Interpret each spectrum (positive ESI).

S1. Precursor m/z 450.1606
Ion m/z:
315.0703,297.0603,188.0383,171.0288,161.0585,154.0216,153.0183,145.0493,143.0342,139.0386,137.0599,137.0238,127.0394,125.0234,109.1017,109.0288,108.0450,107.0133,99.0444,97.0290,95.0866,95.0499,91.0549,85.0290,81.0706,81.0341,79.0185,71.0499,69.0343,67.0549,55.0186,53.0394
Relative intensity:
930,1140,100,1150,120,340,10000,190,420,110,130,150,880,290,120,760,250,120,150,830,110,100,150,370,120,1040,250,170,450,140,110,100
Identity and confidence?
Fragments: 171.0288 C7H7O5+, 153.0183 C7H5O4+, 127.0394 C6H7O3+, 109.0288 C6H5O2+, 97.0290 C5H5O2+, 81.0341 C5H5O+. Ion C18H28NO12+, likely [M+NH4]+ of C18H24O12; structure open. Class: Benzene and substituted derivatives. Confidence 0.99. CE 27.5.

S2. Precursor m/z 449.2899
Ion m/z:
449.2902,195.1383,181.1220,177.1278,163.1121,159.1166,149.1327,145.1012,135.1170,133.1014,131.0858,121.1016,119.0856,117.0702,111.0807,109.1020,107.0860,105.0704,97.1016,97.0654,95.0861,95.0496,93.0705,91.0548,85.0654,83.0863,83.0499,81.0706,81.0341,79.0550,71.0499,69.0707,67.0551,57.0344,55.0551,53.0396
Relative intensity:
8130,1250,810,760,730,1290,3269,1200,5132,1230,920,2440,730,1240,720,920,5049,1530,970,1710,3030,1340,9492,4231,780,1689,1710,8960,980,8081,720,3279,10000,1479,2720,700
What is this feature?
Fragment formulas: 93.0705 C7H9+, 81.0706 C6H9+, 79.0550 C6H7+, 67.0551 C5H7+. The ion is C26H41O6+. Confidence 0.99. CE 27.5.

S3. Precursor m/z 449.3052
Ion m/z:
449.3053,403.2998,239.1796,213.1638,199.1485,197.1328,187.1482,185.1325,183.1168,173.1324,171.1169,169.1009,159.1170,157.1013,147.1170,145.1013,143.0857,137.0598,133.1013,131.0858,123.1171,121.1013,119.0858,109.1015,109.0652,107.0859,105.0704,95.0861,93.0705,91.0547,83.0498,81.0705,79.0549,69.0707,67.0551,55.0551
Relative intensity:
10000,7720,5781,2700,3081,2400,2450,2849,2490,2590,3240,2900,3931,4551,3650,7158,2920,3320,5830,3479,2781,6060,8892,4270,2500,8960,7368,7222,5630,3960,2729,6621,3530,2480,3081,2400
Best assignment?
Fragment formulas: 119.0858 C9H11+, 107.0859 C8H11+. The ion is C30H41O3+. Confidence 1.00. CE 27.5.

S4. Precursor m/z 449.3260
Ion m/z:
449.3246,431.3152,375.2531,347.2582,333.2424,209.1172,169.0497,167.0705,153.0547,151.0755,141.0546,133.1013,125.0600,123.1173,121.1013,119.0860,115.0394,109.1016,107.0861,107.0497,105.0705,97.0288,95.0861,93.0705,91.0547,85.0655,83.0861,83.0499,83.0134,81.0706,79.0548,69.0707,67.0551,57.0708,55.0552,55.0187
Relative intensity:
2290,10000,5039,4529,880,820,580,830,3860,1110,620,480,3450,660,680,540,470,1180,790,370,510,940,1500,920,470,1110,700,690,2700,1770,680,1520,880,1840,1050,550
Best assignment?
Tentative composition C27H45O5+. Confidence 0.87. CE 27.5.

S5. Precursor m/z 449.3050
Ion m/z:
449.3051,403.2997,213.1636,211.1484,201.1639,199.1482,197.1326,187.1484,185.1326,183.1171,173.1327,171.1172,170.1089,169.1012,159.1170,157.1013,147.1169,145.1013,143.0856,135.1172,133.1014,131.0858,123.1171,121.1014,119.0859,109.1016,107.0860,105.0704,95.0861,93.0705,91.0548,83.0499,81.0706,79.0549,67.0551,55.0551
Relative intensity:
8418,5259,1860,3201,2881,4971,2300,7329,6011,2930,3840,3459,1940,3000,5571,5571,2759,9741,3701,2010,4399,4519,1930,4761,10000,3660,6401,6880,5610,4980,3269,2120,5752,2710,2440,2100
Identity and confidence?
Assigned ions: 145.1013 C11H13+, 119.0859 C9H11+. The ion is C30H41O3+. Confidence 1.00. CE 27.5.

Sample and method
Source given for the study: Syzygium hancei
Mass spectrometer: Q Exactive
Dataset: Reference metabolome of Syzygium hancei, several tissues, redundant spectra removed
